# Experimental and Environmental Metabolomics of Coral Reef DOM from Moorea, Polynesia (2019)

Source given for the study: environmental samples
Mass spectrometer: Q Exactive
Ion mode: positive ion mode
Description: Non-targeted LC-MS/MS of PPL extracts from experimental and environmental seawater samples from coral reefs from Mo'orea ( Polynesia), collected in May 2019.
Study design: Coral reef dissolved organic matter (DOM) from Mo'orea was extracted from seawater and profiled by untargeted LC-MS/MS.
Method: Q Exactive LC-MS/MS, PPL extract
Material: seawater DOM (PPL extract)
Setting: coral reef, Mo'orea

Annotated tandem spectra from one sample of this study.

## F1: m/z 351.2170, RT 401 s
333.2065:660[C20H29O4+ (H2O lost)] 315.1960:682[C20H27O3+ (2 H2O lost)] 189.0911:883[C12H13O2+] 165.0911:522[C10H13O2+] 149.0963:644 123.0805:731 109.0649:856[C7H9O+] 107.0856:580[C8H11+] 99.0442:999[C5H7O2+] 93.0700:530[C7H9+]
Best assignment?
The ion is C20H31O5+. Confidence 1.00.

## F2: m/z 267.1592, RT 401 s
250.1803:980 249.1492:379[C15H21O3+ (H2O lost)] 167.1067:999[C10H15O2+] 149.0962:693 137.0961:643[C9H13O+] 135.0805:650 121.1012:470 101.0597:450[C5H9O2+] 99.0441:774[C5H7O2+] 93.0699:596[C7H9+]
What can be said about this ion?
The ion is C15H23O4+. Confidence 1.00.

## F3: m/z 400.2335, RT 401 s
365.1968:714[C20H29O6+ (H2O + NH3 lost)] 347.1858:873[C20H27O5+ (2 H2O + NH3 lost)] 329.1742:329[C20H25O4+ (H9NO3 lost)] 265.1432:316[C15H21O4+] 183.1018:954[C10H15O3+] 165.0912:580[C10H13O2+] 125.0598:463[C7H9O2+] 109.0649:406[C7H9O+] 99.0441:999[C5H7O2+] 95.0492:364[C6H7O+]
What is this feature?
Ion C20H34NO7+, likely [M+NH4]+ of C20H30O7; structure open. Confidence 0.98.
